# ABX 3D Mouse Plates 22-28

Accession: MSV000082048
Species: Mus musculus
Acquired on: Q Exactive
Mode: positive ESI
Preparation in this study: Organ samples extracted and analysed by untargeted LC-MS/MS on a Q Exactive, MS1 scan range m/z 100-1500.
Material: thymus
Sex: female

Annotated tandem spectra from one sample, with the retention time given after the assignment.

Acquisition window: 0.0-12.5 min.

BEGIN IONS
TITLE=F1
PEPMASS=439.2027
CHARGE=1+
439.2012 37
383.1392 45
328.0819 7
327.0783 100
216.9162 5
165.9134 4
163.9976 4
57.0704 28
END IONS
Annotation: Likely formula C26H31O4P ([M+H]+, ion C26H32O4P+). RT 10.6 min.
Peaks: m/z 57.0704 C4H9+; m/z 327.0783 C18H16O4P+ (loss of C8H16); m/z 383.1392 C22H24O4P+ (loss of C4H8); m/z 439.2012 C26H32O4P+ precursor
Ranked candidates for C26H31O4P [M+H]+: bis(4-tert-butylphenyl) phenyl phosphate, CC(C)(C)c1ccc(OP(=O)(Oc2ccccc2)Oc2ccc(C(C)(C)C)cc2)cc1, p=0.16; bis(2-tert-butylphenyl) phenyl phosphate, CC(C)(C)c1ccccc1OP(=O)(Oc1ccccc1)Oc1ccccc1C(C)(C)C, p=0.15; (2,4-ditert-butylphenyl) diphenyl phosphate, CC(C)(C)c1ccc(OP(=O)(Oc2ccccc2)Oc2ccccc2)c(C(C)(C)C)c1, p=0.05; bis(3-tert-butylphenyl) phenyl phosphate, CC(C)(C)c1cccc(OP(=O)(Oc2ccccc2)Oc2cccc(C(C)(C)C)c2)c1, p=0.03; not listed, p=0.61

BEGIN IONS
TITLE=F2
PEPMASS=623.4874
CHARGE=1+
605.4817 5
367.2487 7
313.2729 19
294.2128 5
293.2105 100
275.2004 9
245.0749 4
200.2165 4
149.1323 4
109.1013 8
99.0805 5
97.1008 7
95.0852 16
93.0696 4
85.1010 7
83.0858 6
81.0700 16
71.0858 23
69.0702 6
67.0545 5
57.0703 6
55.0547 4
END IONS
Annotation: Composition C37H67O7+; not identified further. RT 9.5 min.
Peaks: m/z 55.0547 C4H7+; m/z 57.0703 C4H9+; m/z 67.0545 C5H7+; m/z 69.0702 C5H9+; m/z 71.0858 C5H11+; m/z 81.0700 C6H9+; m/z 83.0858 C6H11+; m/z 85.1010 C6H13+; m/z 95.0852 C7H11+; m/z 97.1008 C7H13+; m/z 99.0805 C6H11O+; m/z 109.1013 C8H13+; m/z 275.2004 C18H27O2+; m/z 293.2105 C18H29O3+; m/z 313.2729 C19H37O3+; m/z 367.2487 C21H35O5+

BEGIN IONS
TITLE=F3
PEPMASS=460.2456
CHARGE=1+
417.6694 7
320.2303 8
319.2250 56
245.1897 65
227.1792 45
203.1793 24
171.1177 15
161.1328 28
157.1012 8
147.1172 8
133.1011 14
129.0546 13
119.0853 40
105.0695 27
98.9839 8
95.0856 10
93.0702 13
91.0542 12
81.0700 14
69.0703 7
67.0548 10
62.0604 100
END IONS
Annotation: [M+H]+ of LPE 17:4, C22H38NO7P (rule-based lipid annotation). RT 4.6 min.
Peaks: m/z 62.0604 C2H8NO+; m/z 67.0548 C5H7+; m/z 69.0703 C5H9+; m/z 81.0700 C6H9+; m/z 91.0542 C7H7+; m/z 93.0702 C7H9+; m/z 95.0856 C7H11+; m/z 98.9839 H4O4P+; m/z 105.0695 C8H9+; m/z 119.0853 C9H11+; m/z 129.0546 C6H9O3+; m/z 133.1011 C10H13+; m/z 147.1172 C11H15+; m/z 157.1012 C12H13+; m/z 161.1328 C12H17+; m/z 171.1177 C13H15+; m/z 203.1793 C15H23+; m/z 227.1792 C17H23+; m/z 245.1897 C17H25O+

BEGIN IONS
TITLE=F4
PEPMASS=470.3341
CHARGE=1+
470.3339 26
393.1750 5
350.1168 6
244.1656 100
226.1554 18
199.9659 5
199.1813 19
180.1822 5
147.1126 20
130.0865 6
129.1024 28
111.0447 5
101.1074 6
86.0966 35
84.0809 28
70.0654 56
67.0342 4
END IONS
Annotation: Likely formula C23H43N5O5 ([M+H]+, ion C23H44N5O5+). RT 2.4 min.
Peaks: m/z 70.0654 C4H8N+; m/z 84.0809 C5H10N+; m/z 86.0966 C5H12N+; m/z 101.1074 C5H13N2+; m/z 111.0447 C6H7O2+; m/z 129.1024 C6H13N2O+; m/z 130.0865 C6H12NO2+; m/z 147.1126 C6H15N2O2+; m/z 199.1813 C11H23N2O+; m/z 226.1554 C11H20N3O2+; m/z 244.1656 C11H22N3O3+; m/z 470.3339 C23H44N5O5+ precursor

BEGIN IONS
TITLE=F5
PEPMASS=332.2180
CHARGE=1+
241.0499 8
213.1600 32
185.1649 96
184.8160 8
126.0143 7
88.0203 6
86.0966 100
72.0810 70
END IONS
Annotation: Likely formula C15H29N3O5 ([M+H]+, ion C15H30N3O5+). RT 0.8 min.
Peaks: m/z 72.0810 C4H10N+; m/z 86.0966 C5H12N+; m/z 185.1649 C10H21N2O+ (loss of C5H9NO4); m/z 213.1600 C11H21N2O2+ (loss of C4H9NO3)
Ranked candidates for C15H29N3O5 [M+H]+: Leu-Val-Thr, CC(C)CC(N)C(=O)NC(C(=O)NC(C(=O)O)C(C)O)C(C)C, p=0.09; Ile-Val-Thr, CCC(C)C(N)C(=O)NC(C(=O)NC(C(=O)O)C(C)O)C(C)C, p=0.03; not listed, p=0.88

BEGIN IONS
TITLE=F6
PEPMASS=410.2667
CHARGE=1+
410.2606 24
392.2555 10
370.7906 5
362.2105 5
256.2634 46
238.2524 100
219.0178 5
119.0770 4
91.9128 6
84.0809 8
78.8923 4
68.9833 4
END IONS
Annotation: [M+H]+ of LPE O-14:1, C19H40NO6P. RT 5.8 min.
Peaks: m/z 84.0809 C5H10N+; m/z 238.2524 C16H32N+ (loss of C3H9O6P); m/z 256.2634 C16H34NO+ (loss of C3H7O5P); m/z 362.2105 C17H33NO5P+ (loss of C2H8O); m/z 392.2555 C19H39NO5P+ (loss of H2O)

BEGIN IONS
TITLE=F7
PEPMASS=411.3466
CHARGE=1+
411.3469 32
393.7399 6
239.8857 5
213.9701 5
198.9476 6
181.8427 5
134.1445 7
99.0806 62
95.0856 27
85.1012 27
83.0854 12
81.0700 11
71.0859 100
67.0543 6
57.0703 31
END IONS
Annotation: Likely formula C25H48O5 ([M+H-H2O]+, ion C25H47O4+). RT 9.4 min.
Peaks: m/z 57.0703 C4H9+; m/z 67.0543 C5H7+; m/z 71.0859 C5H11+; m/z 81.0700 C6H9+; m/z 83.0854 C6H11+; m/z 85.1012 C6H13+; m/z 95.0856 C7H11+; m/z 99.0806 C6H11O+; m/z 411.3469 C25H47O4+ precursor

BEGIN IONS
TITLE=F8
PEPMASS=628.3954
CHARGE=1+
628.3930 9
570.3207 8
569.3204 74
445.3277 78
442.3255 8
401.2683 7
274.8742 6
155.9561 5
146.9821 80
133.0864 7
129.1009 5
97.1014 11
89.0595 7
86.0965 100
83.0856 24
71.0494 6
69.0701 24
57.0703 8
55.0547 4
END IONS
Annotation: Likely formula C31H60NO8P ([M+Na]+, ion C31H60NNaO8P+). Class: Glycerophospholipids. RT 6.9 min.
Peaks: m/z 55.0547 C4H7+; m/z 57.0703 C4H9+; m/z 69.0701 C5H9+; m/z 71.0494 C4H7O+; m/z 83.0856 C6H11+; m/z 86.0965 C5H12N+; m/z 97.1014 C7H13+; m/z 146.9821 C2H5NaO4P+; m/z 445.3277 C26H46NaO4+ (loss of C5H14NO4P); m/z 569.3204 C28H51NaO8P+ (loss of C3H9N); m/z 628.3930 C31H60NNaO8P+ precursor

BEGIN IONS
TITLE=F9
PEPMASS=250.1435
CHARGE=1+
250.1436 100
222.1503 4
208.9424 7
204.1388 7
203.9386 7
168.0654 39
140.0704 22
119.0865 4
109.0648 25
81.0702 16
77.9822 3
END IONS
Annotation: Composition C14H20NO3+; not identified further. RT 4.0 min.
Peaks: m/z 81.0702 C6H9+ (loss of C8H11NO3); m/z 109.0648 C7H9O+ (loss of C7H11NO2); m/z 119.0865 C9H11+ (loss of C5H9NO3); m/z 140.0704 C7H10NO2+ (loss of C7H10O); m/z 168.0654 C8H10NO3+ (loss of C6H10); m/z 204.1388 C13H18NO+ (loss of CH2O2); m/z 250.1436 C14H20NO3+ precursor

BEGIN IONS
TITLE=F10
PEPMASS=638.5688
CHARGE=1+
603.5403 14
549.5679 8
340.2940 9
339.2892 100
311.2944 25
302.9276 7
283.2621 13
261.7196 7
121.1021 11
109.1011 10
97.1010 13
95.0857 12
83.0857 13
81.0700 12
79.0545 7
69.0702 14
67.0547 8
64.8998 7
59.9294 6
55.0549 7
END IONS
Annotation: Level 3: C39H72O5 | [M+NH4]+ | DG 18:1_18:1 or isomer. Double-bond positions are not determined. RT 11.5 min.
Peaks: m/z 95.0857 C7H11+; m/z 97.1010 C7H13+; m/z 109.1011 C8H13+; m/z 121.1021 C9H13+; m/z 283.2621 C18H35O2+; m/z 311.2944 C20H39O2+; m/z 339.2892 C21H39O3+

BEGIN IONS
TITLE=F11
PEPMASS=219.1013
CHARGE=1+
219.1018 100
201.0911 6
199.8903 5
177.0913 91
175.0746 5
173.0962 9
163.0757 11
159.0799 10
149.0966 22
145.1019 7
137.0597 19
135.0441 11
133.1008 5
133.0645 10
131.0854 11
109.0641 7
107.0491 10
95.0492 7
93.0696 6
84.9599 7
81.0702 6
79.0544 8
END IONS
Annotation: Composition C13H15O3+; not identified further. RT 3.7 min.
Peaks: m/z 79.0544 C6H7+ (loss of C7H8O3); m/z 81.0702 C6H9+ (loss of C7H6O3); m/z 93.0696 C7H9+ (loss of C6H6O3); m/z 95.0492 C6H7O+ (loss of C7H8O2); m/z 107.0491 C7H7O+ (loss of C6H8O2); m/z 109.0641 C7H9O+ (loss of C6H6O2); m/z 131.0854 C10H11+ (loss of C3H4O3); m/z 133.0645 C9H9O+ (loss of C4H6O2); m/z 133.1008 C10H13+ (loss of C3H2O3); m/z 135.0441 C8H7O2+ (loss of C5H8O); m/z 137.0597 C8H9O2+ (loss of C5H6O); m/z 145.1019 C11H13+ (loss of C2H2O3); m/z 149.0966 C10H13O+ (loss of C3H2O2); m/z 159.0799 C11H11O+ (loss of C2H4O2); m/z 163.0757 C10H11O2+ (loss of C3H4O); m/z 173.0962 C12H13O+ (loss of CH2O2); m/z 175.0746 C11H11O2+ (loss of C2H4O); m/z 177.0913 C11H13O2+ (loss of C2H2O); m/z 201.0911 C13H13O2+ (loss of H2O); m/z 219.1018 C13H15O3+ precursor

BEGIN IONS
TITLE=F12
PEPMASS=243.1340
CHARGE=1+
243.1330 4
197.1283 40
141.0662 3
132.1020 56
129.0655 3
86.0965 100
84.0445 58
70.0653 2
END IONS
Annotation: Composition C11H19N2O4+; not identified further. RT 0.6 min.
Peaks: m/z 84.0445 C4H6NO+ (loss of C7H13NO3); m/z 86.0965 C5H12N+ (loss of C6H7NO4); m/z 132.1020 C6H14NO2+ (loss of C5H5NO2); m/z 197.1283 C10H17N2O2+ (loss of CH2O2); m/z 243.1330 C11H19N2O4+ precursor

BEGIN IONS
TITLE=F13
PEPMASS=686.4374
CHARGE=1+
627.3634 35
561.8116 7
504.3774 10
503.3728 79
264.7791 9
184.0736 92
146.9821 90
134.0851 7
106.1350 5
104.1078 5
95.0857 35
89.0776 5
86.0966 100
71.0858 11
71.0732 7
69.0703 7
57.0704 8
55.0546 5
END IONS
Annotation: Composition C34H66NNaO9P+; not identified further. RT 7.7 min.
Peaks: m/z 55.0546 C4H7+; m/z 57.0704 C4H9+; m/z 69.0703 C5H9+; m/z 71.0858 C5H11+; m/z 86.0966 C5H12N+; m/z 95.0857 C7H11+; m/z 104.1078 C5H14NO+; m/z 146.9821 C2H5NaO4P+; m/z 627.3634 C31H57NaO9P+ (loss of C3H9N)

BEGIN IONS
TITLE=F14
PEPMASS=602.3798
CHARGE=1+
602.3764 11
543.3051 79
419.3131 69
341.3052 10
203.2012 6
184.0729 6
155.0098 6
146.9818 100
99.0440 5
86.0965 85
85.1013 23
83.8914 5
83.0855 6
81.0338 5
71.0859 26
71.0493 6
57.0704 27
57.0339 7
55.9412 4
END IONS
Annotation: [M+Na]+ of PC 21:0, C29H58NO8P. RT 6.8 min.
Peaks: m/z 57.0339 C3H5O+; m/z 57.0704 C4H9+; m/z 71.0493 C4H7O+; m/z 71.0859 C5H11+; m/z 81.0338 C5H5O+; m/z 83.0855 C6H11+; m/z 85.1013 C6H13+; m/z 86.0965 C5H12N+; m/z 99.0440 C5H7O2+; m/z 146.9818 C2H5NaO4P+; m/z 203.2012 C12H27O2+; m/z 341.3052 C21H41O3+; m/z 419.3131 C24H44NaO4+ (loss of C5H14NO4P); m/z 543.3051 C26H49NaO8P+ (loss of C3H9N); m/z 602.3764 C29H58NNaO8P+ precursor

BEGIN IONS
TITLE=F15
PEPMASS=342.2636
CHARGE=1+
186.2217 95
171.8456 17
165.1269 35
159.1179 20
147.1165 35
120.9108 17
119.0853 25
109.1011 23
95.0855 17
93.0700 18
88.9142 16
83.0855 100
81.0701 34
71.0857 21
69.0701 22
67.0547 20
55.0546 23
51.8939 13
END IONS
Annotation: Composition C19H36NO4+; not identified further. RT 6.2 min.
Peaks: m/z 55.0546 C4H7+; m/z 67.0547 C5H7+; m/z 69.0701 C5H9+; m/z 71.0857 C5H11+; m/z 81.0701 C6H9+; m/z 83.0855 C6H11+; m/z 93.0700 C7H9+; m/z 95.0855 C7H11+; m/z 109.1011 C8H13+; m/z 119.0853 C9H11+; m/z 147.1165 C11H15+ (loss of C8H21NO4); m/z 159.1179 C12H15+ (loss of C7H21NO4); m/z 165.1269 C11H17O+ (loss of C8H19NO3); m/z 186.2217 C12H28N+ (loss of C7H8O4)
